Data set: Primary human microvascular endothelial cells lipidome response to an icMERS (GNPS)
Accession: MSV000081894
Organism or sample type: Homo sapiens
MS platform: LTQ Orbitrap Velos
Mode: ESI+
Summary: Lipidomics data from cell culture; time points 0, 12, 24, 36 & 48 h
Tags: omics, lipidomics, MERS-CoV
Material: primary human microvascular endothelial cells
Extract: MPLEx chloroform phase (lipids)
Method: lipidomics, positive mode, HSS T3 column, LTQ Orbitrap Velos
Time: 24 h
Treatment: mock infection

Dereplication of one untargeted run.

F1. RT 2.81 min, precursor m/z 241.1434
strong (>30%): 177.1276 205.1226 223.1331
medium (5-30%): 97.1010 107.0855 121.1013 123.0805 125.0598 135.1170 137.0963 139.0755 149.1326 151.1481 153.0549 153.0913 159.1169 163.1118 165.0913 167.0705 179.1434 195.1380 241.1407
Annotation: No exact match. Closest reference: 11a-Hydroxy-4,4,9-trimethyl-9-vinyl-1,2,3,4,9,10,11,11a-octahydrodibenzo[c,e]oxepine-5,7-dione, C=CC1(C)C=C2C(=O)OC(=O)C3=C(CCCC3(C)C)C2(O)CC1 ([M+H]+ 317.1747), shifted by -76.0313 (-C6H4). (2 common, 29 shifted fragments) Ion C13H21O4+, neutral C13H20O4. The formula is firmer than the structure.
Fragment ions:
- 107.0855: C8H11+ (loss of C5H10O4)
- 121.1013: C9H13+ (loss of C4H8O4)
- 123.0805: C8H11O+ (loss of C5H10O3)
- 125.0598: C7H9O2+ (loss of C6H12O2)
- 135.1170: C10H15+ (loss of C3H6O4)
- 137.0963: C9H13O+ (loss of C4H8O3)
- 139.0755: C8H11O2+ (loss of C5H10O2)
- 149.1326: C11H17+ (loss of C2H4O4)
- 151.1481: C11H19+ (loss of C2H2O4)
- 159.1169: C12H15+ (loss of CH6O4)
- 163.1118: C11H15O+ (loss of C2H6O3)
- 165.0913: C10H13O2+ (loss of C3H8O2)
- 167.0705: C9H11O3+ (loss of C4H10O)
- 177.1276: C12H17O+ (loss of CH2O2 + H2O)
- 179.1434: C12H19O+ (loss of CH2O3)
- 195.1380: C12H19O2+ (loss of CH2O2)
- 205.1226: C13H17O2+ (loss of 2 H2O)
- 223.1331: C13H19O3+ (loss of H2O)
- 241.1407: precursor

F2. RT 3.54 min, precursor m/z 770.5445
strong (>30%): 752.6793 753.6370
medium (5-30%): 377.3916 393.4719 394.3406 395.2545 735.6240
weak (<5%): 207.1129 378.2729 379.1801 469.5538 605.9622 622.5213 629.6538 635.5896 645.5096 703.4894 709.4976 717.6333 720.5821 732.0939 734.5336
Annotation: Unassigned.

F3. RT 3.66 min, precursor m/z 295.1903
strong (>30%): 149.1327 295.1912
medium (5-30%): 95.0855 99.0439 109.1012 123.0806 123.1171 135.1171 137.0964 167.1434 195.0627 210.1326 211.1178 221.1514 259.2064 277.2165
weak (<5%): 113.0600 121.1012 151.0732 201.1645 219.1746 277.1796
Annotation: The ion is C17H27O4+. Estimated probability 0.98.
Fragment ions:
- 95.0855: C7H11+
- 99.0439: C5H7O2+ (loss of C12H20O2)
- 109.1012: C8H13+ (loss of C9H14O4)
- 113.0600: C6H9O2+ (loss of C11H18O2)
- 121.1012: C9H13+ (loss of C8H14O4)
- 123.0806: C8H11O+ (loss of C9H16O3)
- 123.1171: C9H15+ (loss of C8H12O4)
- 135.1171: C10H15+ (loss of C7H12O4)
- 137.0964: C9H13O+ (loss of C8H14O3)
- 149.1327: C11H17+ (loss of C6H10O4)
- 167.1434: C11H19O+ (loss of C6H8O3)
- 201.1645: C15H21+ (loss of C2H6O4)
- 219.1746: C15H23O+ (loss of C2H4O3)
- 277.1796: C17H25O3+ (loss of H2O)
- 295.1912: precursor

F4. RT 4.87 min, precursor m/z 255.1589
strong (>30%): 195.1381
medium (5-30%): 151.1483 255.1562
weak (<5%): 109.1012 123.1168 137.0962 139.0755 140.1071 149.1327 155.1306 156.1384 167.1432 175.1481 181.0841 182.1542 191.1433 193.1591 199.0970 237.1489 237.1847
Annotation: C14H23O4+; most likely C14H22O4 as [M+H]+. No structure assigned. Estimated probability 0.88.
Fragment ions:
- 109.1012: C8H13+ (loss of C6H10O4)
- 139.0755: C8H11O2+ (loss of C6H12O2)
- 151.1483: C11H19+ (loss of C3H4O4)
- 191.1433: C13H19O+ (loss of CH2O2 + H2O)
- 193.1591: C13H21O+ (loss of CH2O3)
- 195.1381: C12H19O2+ (loss of C2H4O2)
- 255.1562: precursor

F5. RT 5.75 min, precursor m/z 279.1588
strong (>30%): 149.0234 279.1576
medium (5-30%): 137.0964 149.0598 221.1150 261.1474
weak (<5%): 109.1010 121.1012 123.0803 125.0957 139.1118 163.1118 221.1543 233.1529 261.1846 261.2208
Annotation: The ion is C16H23O4+. Likely class: Benzene and substituted derivatives. Estimated probability 1.00.
Fragment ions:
- 137.0964: C9H13O+ (loss of C7H10O3)
- 149.0234: C8H5O3+ (loss of C8H18O)
- 149.0598: C9H9O2+ (loss of C7H14O2)
- 279.1576: precursor

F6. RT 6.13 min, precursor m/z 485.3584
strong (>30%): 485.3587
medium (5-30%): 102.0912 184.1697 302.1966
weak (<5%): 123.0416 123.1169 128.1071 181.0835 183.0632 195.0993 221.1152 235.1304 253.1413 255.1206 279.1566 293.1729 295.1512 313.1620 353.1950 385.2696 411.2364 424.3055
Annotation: C26H49N2O6+; most likely C26H48N2O6 as [M+H]+. No structure assigned. Estimated probability 0.93.
Ranked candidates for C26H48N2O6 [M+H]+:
- CC1(C)CC(OC(=O)CCC(=O)OC2CC(C)(C)N(CCO)C(C)(C)C2)CC(C)(C)N1CCO 0.49
- CCON1C(C)(C)CC(OC(=O)CCC(=O)OC2CC(C)(C)N(OCC)C(C)(C)C2)CC1(C)C 0.08
- none of these 0.43
Fragment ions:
- 102.0912: C5H12NO+
- 123.1169: C9H15+
- 128.1071: C7H14NO+
- 184.1697: C11H22NO+
- 302.1966: C15H28NO5+ (loss of C11H21NO)
- 385.2696: C20H37N2O5+ (loss of C6H12O)
- 424.3055: C24H42NO5+ (loss of C2H7NO)
- 485.3587: precursor

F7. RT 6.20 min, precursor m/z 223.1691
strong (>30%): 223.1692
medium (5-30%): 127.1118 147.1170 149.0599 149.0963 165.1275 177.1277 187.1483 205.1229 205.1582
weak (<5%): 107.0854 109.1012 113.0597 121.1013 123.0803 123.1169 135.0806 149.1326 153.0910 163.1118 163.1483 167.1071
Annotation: C14H23O2+; most likely C14H22O2 as [M+H]+. No structure assigned. Estimated probability 0.97.
Fragment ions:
- 107.0854: C8H11+ (loss of C6H12O2)
- 109.1012: C8H13+ (loss of C6H10O2)
- 113.0597: C6H9O2+ (loss of C8H14)
- 121.1013: C9H13+ (loss of C5H10O2)
- 123.0803: C8H11O+ (loss of C6H12O)
- 123.1169: C9H15+ (loss of C5H8O2)
- 127.1118: C8H15O+ (loss of C6H8O)
- 135.0806: C9H11O+ (loss of C5H12O)
- 147.1170: C11H15+ (loss of C3H8O2)
- 149.0963: C10H13O+ (loss of C4H10O)
- 149.1326: C11H17+ (loss of C3H6O2)
- 153.0910: C9H13O2+ (loss of C5H10)
- 163.1118: C11H15O+ (loss of C3H8O)
- 163.1483: C12H19+ (loss of C2H4O2)
- 165.1275: C11H17O+ (loss of C3H6O)
- 167.1071: C10H15O2+ (loss of C4H8)
- 177.1277: C12H17O+ (loss of C2H6O)
- 187.1483: C14H19+ (loss of 2 H2O)
- 205.1582: C14H21O+ (loss of H2O)
- 223.1692: precursor

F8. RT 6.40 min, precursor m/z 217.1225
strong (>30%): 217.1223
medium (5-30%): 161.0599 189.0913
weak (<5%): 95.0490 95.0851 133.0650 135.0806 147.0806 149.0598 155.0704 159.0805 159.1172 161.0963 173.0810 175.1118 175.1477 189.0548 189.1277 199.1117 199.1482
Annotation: The ion is C14H17O2+. Estimated probability 0.99.
Fragment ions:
- 95.0490: C6H7O+ (loss of C8H10O)
- 95.0851: C7H11+ (loss of C7H6O2)
- 133.0650: C9H9O+ (loss of C5H8O)
- 135.0806: C9H11O+ (loss of C5H6O)
- 147.0806: C10H11O+ (loss of C4H6O)
- 149.0598: C9H9O2+ (loss of C5H8)
- 159.0805: C11H11O+ (loss of C3H6O)
- 159.1172: C12H15+ (loss of C2H2O2)
- 161.0599: C10H9O2+ (loss of C4H8)
- 161.0963: C11H13O+ (loss of C3H4O)
- 175.1118: C12H15O+ (loss of C2H2O)
- 189.0913: C12H13O2+ (loss of C2H4)
- 189.1277: C13H17O+ (loss of CO)
- 199.1117: C14H15O+ (loss of H2O)
- 217.1223: precursor

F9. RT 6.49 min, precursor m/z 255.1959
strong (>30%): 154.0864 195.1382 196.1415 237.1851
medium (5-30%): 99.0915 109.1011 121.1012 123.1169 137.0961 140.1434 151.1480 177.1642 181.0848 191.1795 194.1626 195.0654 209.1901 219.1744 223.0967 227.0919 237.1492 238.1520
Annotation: The ion is C15H27O3+. Estimated probability 0.92.
Fragment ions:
- 109.1011: C8H13+ (loss of C7H14O3)
- 121.1012: C9H13+ (loss of C6H14O3)
- 123.1169: C9H15+ (loss of C6H12O3)
- 137.0961: C9H13O+ (loss of C6H14O2)
- 151.1480: C11H19+ (loss of C4H8O3)
- 177.1642: C13H21+ (loss of C2H6O3)
- 191.1795: C14H23+ (loss of CH2O2 + H2O)
- 195.1382: C12H19O2+ (loss of C3H8O)
- 209.1901: C14H25O+ (loss of CH2O2)
- 219.1744: C15H23O+ (loss of 2 H2O)
- 237.1851: C15H25O2+ (loss of H2O)

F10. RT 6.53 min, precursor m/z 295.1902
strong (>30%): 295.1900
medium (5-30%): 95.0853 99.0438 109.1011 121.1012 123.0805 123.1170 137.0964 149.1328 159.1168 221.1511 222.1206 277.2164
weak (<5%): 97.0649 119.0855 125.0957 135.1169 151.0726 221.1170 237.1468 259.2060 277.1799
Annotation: The ion is C17H27O4+. Estimated probability 0.98.
Fragment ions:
- 95.0853: C7H11+
- 97.0649: C6H9O+ (loss of C11H18O3)
- 99.0438: C5H7O2+ (loss of C12H20O2)
- 109.1011: C8H13+ (loss of C9H14O4)
- 119.0855: C9H11+ (loss of C8H16O4)
- 121.1012: C9H13+ (loss of C8H14O4)
- 123.0805: C8H11O+ (loss of C9H16O3)
- 123.1170: C9H15+ (loss of C8H12O4)
- 125.0957: C8H13O+ (loss of C9H14O3)
- 135.1169: C10H15+ (loss of C7H12O4)
- 137.0964: C9H13O+ (loss of C8H14O3)
- 149.1328: C11H17+ (loss of C6H10O4)
- 159.1168: C12H15+ (loss of C5H12O4)
- 221.1170: C13H17O3+ (loss of C4H10O)
- 277.1799: C17H25O3+ (loss of H2O)
- 295.1900: precursor

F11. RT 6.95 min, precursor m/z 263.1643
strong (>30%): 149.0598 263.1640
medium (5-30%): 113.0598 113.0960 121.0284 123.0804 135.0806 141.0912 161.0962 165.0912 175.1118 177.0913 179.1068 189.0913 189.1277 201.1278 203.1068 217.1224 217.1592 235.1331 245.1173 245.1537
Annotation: C16H23O3+; most likely C16H22O3 as [M+H]+. No structure assigned. Estimated probability 0.87.
Fragment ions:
- 113.0598: C6H9O2+ (loss of C10H14O)
- 113.0960: C7H13O+ (loss of C9H10O2)
- 121.0284: C7H5O2+ (loss of C9H18O)
- 123.0804: C8H11O+ (loss of C8H12O2)
- 135.0806: C9H11O+ (loss of C7H12O2)
- 141.0912: C8H13O2+ (loss of C8H10O)
- 149.0598: C9H9O2+ (loss of C7H14O)
- 161.0962: C11H13O+ (loss of C5H10O2)
- 165.0912: C10H13O2+ (loss of C6H10O)
- 175.1118: C12H15O+ (loss of C4H8O2)
- 177.0913: C11H13O2+ (loss of C5H10O)
- 179.1068: C11H15O2+ (loss of C5H8O)
- 189.0913: C12H13O2+ (loss of C4H10O)
- 189.1277: C13H17O+ (loss of C3H6O2)
- 201.1278: C14H17O+ (loss of C2H6O2)
- 203.1068: C13H15O2+ (loss of C3H8O)
- 217.1224: C14H17O2+ (loss of C2H6O)
- 217.1592: C15H21O+ (loss of CH2O2)
- 235.1331: C14H19O3+ (loss of C2H4)
- 245.1537: C16H21O2+ (loss of H2O)
- 263.1640: precursor

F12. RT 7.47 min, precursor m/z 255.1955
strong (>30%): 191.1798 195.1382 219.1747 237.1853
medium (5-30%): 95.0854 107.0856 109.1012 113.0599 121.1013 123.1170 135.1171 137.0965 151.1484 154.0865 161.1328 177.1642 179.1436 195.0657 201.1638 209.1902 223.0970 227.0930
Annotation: C15H27O3+; most likely C15H26O3 as [M+H]+. No structure assigned. Estimated probability 0.92.
Fragment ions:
- 95.0854: C7H11+ (loss of C8H16O3)
- 107.0856: C8H11+ (loss of C7H16O3)
- 109.1012: C8H13+ (loss of C7H14O3)
- 113.0599: C6H9O2+ (loss of C9H18O)
- 121.1013: C9H13+ (loss of C6H14O3)
- 123.1170: C9H15+ (loss of C6H12O3)
- 135.1171: C10H15+ (loss of C5H12O3)
- 137.0965: C9H13O+ (loss of C6H14O2)
- 151.1484: C11H19+ (loss of C4H8O3)
- 161.1328: C12H17+ (loss of C3H10O3)
- 177.1642: C13H21+ (loss of C2H6O3)
- 179.1436: C12H19O+ (loss of C3H8O2)
- 191.1798: C14H23+ (loss of CH2O2 + H2O)
- 195.1382: C12H19O2+ (loss of C3H8O)
- 201.1638: C15H21+ (loss of 3 H2O)
- 209.1902: C14H25O+ (loss of CH2O2)
- 219.1747: C15H23O+ (loss of 2 H2O)
- 237.1853: C15H25O2+ (loss of H2O)

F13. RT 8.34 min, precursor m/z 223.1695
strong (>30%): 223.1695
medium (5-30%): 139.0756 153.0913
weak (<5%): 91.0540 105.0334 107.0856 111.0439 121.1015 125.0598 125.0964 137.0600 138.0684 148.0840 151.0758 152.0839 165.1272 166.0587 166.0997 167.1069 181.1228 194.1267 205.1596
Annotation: The ion is C14H23O2+. Estimated probability 1.00.
Fragment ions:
- 91.0540: C7H7+ (loss of C7H16O2)
- 105.0334: C7H5O+ (loss of C7H18O)
- 107.0856: C8H11+ (loss of C6H12O2)
- 111.0439: C6H7O2+ (loss of C8H16)
- 121.1015: C9H13+ (loss of C5H10O2)
- 125.0598: C7H9O2+ (loss of C7H14)
- 125.0964: C8H13O+ (loss of C6H10O)
- 137.0600: C8H9O2+ (loss of C6H14)
- 138.0684: C8H10O2+•
- 139.0756: C8H11O2+ (loss of C6H12)
- 151.0758: C9H11O2+ (loss of C5H12)
- 152.0839: C9H12O2+•
- 153.0913: C9H13O2+ (loss of C5H10)
- 165.1272: C11H17O+ (loss of C3H6O)
- 166.0997: C10H14O2+•
- 167.1069: C10H15O2+ (loss of C4H8)
- 181.1228: C11H17O2+ (loss of C3H6)
- 205.1596: C14H21O+ (loss of H2O)
- 223.1695: precursor

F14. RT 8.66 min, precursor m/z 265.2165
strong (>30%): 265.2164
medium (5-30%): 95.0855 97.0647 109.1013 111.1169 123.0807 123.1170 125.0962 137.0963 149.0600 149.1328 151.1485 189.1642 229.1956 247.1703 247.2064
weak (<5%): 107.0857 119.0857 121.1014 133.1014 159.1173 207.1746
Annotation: The ion is C17H29O2+. Estimated probability 1.00.
Fragment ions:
- 95.0855: C7H11+ (loss of C10H18O2)
- 97.0647: C6H9O+ (loss of C11H20O)
- 107.0857: C8H11+ (loss of C9H18O2)
- 109.1013: C8H13+ (loss of C9H16O2)
- 111.1169: C8H15+ (loss of C9H14O2)
- 119.0857: C9H11+ (loss of C8H18O2)
- 121.1014: C9H13+ (loss of C8H16O2)
- 123.0807: C8H11O+ (loss of C9H18O)
- 123.1170: C9H15+ (loss of C8H14O2)
- 125.0962: C8H13O+ (loss of C9H16O)
- 133.1014: C10H13+ (loss of C7H16O2)
- 137.0963: C9H13O+ (loss of C8H16O)
- 149.1328: C11H17+ (loss of C6H12O2)
- 151.1485: C11H19+ (loss of C6H10O2)
- 189.1642: C14H21+ (loss of C3H8O2)
- 207.1746: C14H23O+ (loss of C3H6O)
- 229.1956: C17H25+ (loss of 2 H2O)
- 247.2064: C17H27O+ (loss of H2O)
- 265.2164: precursor

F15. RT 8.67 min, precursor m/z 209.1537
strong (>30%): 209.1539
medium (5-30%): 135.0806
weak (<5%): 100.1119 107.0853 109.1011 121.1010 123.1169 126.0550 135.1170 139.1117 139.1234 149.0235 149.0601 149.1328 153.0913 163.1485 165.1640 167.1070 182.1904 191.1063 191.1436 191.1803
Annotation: The ion is C13H21O2+. Estimated probability 1.00.
Fragment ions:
- 107.0853: C8H11+ (loss of C5H10O2)
- 109.1011: C8H13+ (loss of C5H8O2)
- 121.1010: C9H13+ (loss of C4H8O2)
- 123.1169: C9H15+ (loss of C4H6O2)
- 135.0806: C9H11O+ (loss of C4H10O)
- 135.1170: C10H15+ (loss of C3H6O2)
- 139.1117: C9H15O+ (loss of C4H6O)
- 149.1328: C11H17+ (loss of C2H4O2)
- 153.0913: C9H13O2+ (loss of C4H8)
- 163.1485: C12H19+ (loss of CH2O2)
- 165.1640: C12H21+ (loss of CO2)
- 167.1070: C10H15O2+ (loss of C3H6)
- 191.1436: C13H19O+ (loss of H2O)
- 209.1539: precursor

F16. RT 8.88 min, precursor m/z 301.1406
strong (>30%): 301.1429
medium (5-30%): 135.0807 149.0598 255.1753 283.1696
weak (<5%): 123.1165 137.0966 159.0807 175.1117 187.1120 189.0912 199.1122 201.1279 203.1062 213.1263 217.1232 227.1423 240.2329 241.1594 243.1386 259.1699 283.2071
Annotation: The ion is C16H22NaO4+. Another ion of the same compound would help confirm this. Estimated probability 0.97.
Fragment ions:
- 123.1165: C9H15+ (loss of C7H7NaO4)
- 135.0807: C9H11O+ (loss of C7H11NaO3)
- 137.0966: C9H13O+ (loss of C7H9NaO3)
- 149.0598: C9H9O2+ (loss of C7H13NaO2)
- 159.0807: C11H11O+ (loss of C5H11NaO3)
- 175.1117: C12H15O+ (loss of C4H7NaO3)
- 187.1120: C13H15O+ (loss of C3H7NaO3)
- 189.0912: C12H13O2+ (loss of C4H9NaO2)
- 199.1122: C14H15O+ (loss of C2H7NaO3)
- 201.1279: C14H17O+ (loss of C2H5NaO3)
- 203.1062: C13H15O2+ (loss of C3H7NaO2)
- 217.1232: C14H17O2+ (loss of C2H5NaO2)
- 227.1423: C16H19O+ (loss of H3NaO3)
- 243.1386: C16H19O2+ (loss of H3NaO2)
- 301.1429: precursor

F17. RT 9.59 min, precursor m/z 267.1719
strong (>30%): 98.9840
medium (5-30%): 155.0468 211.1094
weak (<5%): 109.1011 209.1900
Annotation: [M+H]+ of C12H27O4P: Tributyl phosphate, CCCCOP(=O)(OCCCC)OCCCC. Likely class: Organic phosphoric acids and derivatives. Estimated probability 0.90.
Ranked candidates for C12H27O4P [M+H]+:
- Tributyl phosphate, CCCCOP(=O)(OCCCC)OCCCC 0.90
- none of these 0.10
Fragment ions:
- 98.9840: H4O4P+ (loss of C12H24)
- 155.0468: C4H12O4P+ (loss of C8H16)
- 211.1094: C8H20O4P+ (*OP(=O)(OCCCC)OCCCC)

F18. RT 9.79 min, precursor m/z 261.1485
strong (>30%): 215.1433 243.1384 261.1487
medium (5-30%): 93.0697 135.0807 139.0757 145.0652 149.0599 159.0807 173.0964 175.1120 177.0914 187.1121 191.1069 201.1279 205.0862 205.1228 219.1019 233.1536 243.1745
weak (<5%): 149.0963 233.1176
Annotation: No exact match. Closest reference: parthenolide, C=C1C(=O)OC2C1CCC(C)=CCCC1(C)OC21 ([M+H-H2O]+ 231.1380), shifted by +30.0106 (+CH2O). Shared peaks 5, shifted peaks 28. That gives C16H21O3+. Treat the relationship as a lead only.
Fragment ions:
- 93.0697: C7H9+ (loss of C9H12O3)
- 135.0807: C9H11O+ (loss of C7H10O2)
- 149.0599: C9H9O2+ (loss of C7H12O)
- 149.0963: C10H13O+ (loss of C6H8O2)
- 159.0807: C11H11O+ (loss of C5H10O2)
- 173.0964: C12H13O+ (loss of C4H8O2)
- 175.1120: C12H15O+ (loss of C4H6O2)
- 177.0914: C11H13O2+ (loss of C5H8O)
- 187.1121: C13H15O+ (loss of C3H6O2)
- 191.1069: C12H15O2+ (loss of C4H6O)
- 201.1279: C14H17O+ (loss of C2H4O2)
- 205.0862: C12H13O3+ (loss of C4H8)
- 205.1228: C13H17O2+ (loss of C3H4O)
- 215.1433: C15H19O+ (loss of CH2O2)
- 219.1019: C13H15O3+ (loss of C3H6)
- 233.1176: C14H17O3+ (loss of C2H4)
- 233.1536: C15H21O2+ (loss of CO)
- 243.1384: C16H19O2+ (loss of H2O)
- 261.1487: precursor

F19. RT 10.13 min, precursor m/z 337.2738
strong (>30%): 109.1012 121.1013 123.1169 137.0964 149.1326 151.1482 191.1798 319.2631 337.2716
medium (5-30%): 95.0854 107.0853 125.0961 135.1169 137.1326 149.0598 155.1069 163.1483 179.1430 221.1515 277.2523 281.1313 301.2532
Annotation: The ion is C21H37O3+. Estimated probability 0.99.
Fragment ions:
- 95.0854: C7H11+
- 107.0853: C8H11+
- 109.1012: C8H13+
- 121.1013: C9H13+
- 123.1169: C9H15+
- 125.0961: C8H13O+
- 135.1169: C10H15+
- 137.0964: C9H13O+
- 137.1326: C10H17+
- 149.0598: C9H9O2+ (loss of C12H28O)
- 149.1326: C11H17+ (loss of C10H20O3)
- 151.1482: C11H19+ (loss of C10H18O3)
- 155.1069: C9H15O2+ (loss of C12H22O)
- 163.1483: C12H19+ (loss of C9H18O3)
- 179.1430: C12H19O+ (loss of C9H18O2)
- 191.1798: C14H23+ (loss of C7H14O3)
- 277.2523: C19H33O+ (loss of C2H4O2)
- 301.2532: C21H33O+ (loss of 2 H2O)
- 319.2631: C21H35O2+ (loss of H2O)
- 337.2716: precursor

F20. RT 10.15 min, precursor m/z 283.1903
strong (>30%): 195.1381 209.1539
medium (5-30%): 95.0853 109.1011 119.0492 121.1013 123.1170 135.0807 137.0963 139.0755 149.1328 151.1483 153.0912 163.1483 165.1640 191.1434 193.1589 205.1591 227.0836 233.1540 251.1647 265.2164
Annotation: C16H27O4+; most likely C16H26O4 as [M+H]+. No structure assigned. Estimated probability 0.84.
Fragment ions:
- 95.0853: C7H11+ (loss of C9H16O4)
- 109.1011: C8H13+ (loss of C8H14O4)
- 119.0492: C8H7O+ (loss of C8H20O3)
- 121.1013: C9H13+ (loss of C7H14O4)
- 123.1170: C9H15+ (loss of C7H12O4)
- 135.0807: C9H11O+ (loss of C7H16O3)
- 137.0963: C9H13O+ (loss of C7H14O3)
- 139.0755: C8H11O2+ (loss of C8H16O2)
- 149.1328: C11H17+ (loss of C5H10O4)
- 151.1483: C11H19+ (loss of C5H8O4)
- 153.0912: C9H13O2+ (loss of C7H14O2)
- 163.1483: C12H19+ (loss of C4H8O4)
- 165.1640: C12H21+ (loss of C4H6O4)
- 191.1434: C13H19O+ (loss of C3H8O3)
- 193.1589: C13H21O+ (loss of C3H6O3)
- 195.1381: C12H19O2+ (loss of C4H8O2)
- 205.1591: C14H21O+ (loss of C2H6O3)
- 209.1539: C13H21O2+ (loss of C3H6O2)
- 233.1540: C15H21O2+ (loss of CH6O2)
- 251.1647: C15H23O3+ (loss of CH4O)

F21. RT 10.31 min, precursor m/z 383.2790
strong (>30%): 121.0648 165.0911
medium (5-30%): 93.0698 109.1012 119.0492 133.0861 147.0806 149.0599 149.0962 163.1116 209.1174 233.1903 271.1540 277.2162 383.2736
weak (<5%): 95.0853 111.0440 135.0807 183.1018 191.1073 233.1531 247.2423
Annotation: The ion is C22H39O5+. Likely class: Benzene and substituted derivatives. Estimated probability 1.00.
Fragment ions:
- 93.0698: C7H9+
- 109.1012: C8H13+
- 111.0440: C6H7O2+
- 119.0492: C8H7O+
- 121.0648: C8H9O+
- 135.0807: C9H11O+
- 147.0806: C10H11O+
- 149.0599: C9H9O2+
- 149.0962: C10H13O+
- 163.1116: C11H15O+
- 165.0911: C10H13O2+
- 191.1073: C12H15O2+ (loss of C10H24O3)
- 209.1174: C12H17O3+ (loss of C10H22O2)
- 233.1903: C16H25O+ (loss of C6H14O4)
- 247.2423: C18H31+ (loss of C4H8O5)
- 271.1540: C14H23O5+ (loss of C8H16)
- 277.2162: C18H29O2+ (loss of C4H10O3)

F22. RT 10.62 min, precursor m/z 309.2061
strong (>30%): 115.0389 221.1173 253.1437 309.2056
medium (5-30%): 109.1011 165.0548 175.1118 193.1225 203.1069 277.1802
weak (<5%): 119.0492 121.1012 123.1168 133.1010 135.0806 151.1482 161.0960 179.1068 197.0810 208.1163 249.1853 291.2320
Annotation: The ion is C18H29O4+. Estimated probability 0.99.
Fragment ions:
- 109.1011: C8H13+
- 115.0389: C5H7O3+ (loss of C13H22O)
- 135.0806: C9H11O+ (loss of C9H18O3)
- 165.0548: C9H9O3+ (loss of C9H20O)
- 175.1118: C12H15O+ (loss of C6H14O3)
- 193.1225: C12H17O2+ (loss of C6H12O2)
- 197.0810: C10H13O4+ (loss of C8H16)
- 221.1173: C13H17O3+ (loss of C5H12O)
- 253.1437: C14H21O4+ (loss of C4H8)
- 277.1802: C17H25O3+ (loss of CH4O)
- 309.2056: precursor

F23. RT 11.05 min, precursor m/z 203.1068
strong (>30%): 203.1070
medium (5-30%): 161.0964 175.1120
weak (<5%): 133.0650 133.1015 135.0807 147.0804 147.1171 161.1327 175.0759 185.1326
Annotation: The ion is C13H15O2+. Estimated probability 1.00.
Fragment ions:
- 133.0650: C9H9O+ (loss of C4H6O)
- 135.0807: C9H11O+ (loss of C4H4O)
- 147.0804: C10H11O+ (loss of C3H4O)
- 161.0964: C11H13O+ (loss of C2H2O)
- 175.0759: C11H11O2+ (loss of C2H4)
- 175.1120: C12H15O+ (loss of CO)
- 203.1070: precursor

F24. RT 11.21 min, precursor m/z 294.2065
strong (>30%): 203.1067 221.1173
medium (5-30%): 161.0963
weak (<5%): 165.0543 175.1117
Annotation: The ion is C17H28NO3+. Likely class: Benzene and substituted derivatives. Estimated probability 1.00.
Fragment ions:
- 161.0963: C11H13O+ (loss of C6H15NO2)
- 175.1117: C12H15O+ (loss of C5H13NO2)
- 221.1173: C13H17O3+ (loss of C4H11N)

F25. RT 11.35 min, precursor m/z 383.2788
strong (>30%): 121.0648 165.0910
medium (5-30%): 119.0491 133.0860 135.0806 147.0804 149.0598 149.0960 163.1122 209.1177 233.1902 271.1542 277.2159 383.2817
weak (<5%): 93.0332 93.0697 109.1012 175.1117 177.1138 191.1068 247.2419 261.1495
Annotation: The ion is C22H39O5+. Likely class: Benzene and substituted derivatives. Estimated probability 1.00.
Fragment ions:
- 93.0697: C7H9+
- 119.0491: C8H7O+
- 121.0648: C8H9O+
- 135.0806: C9H11O+
- 147.0804: C10H11O+
- 149.0598: C9H9O2+
- 149.0960: C10H13O+
- 163.1122: C11H15O+
- 165.0910: C10H13O2+
- 209.1177: C12H17O3+ (loss of C10H22O2)
- 233.1902: C16H25O+ (loss of C6H14O4)
- 247.2419: C18H31+ (loss of C4H8O5)
- 271.1542: C14H23O5+ (loss of C8H16)
- 277.2159: C18H29O2+ (loss of C4H10O3)
- 383.2817: precursor
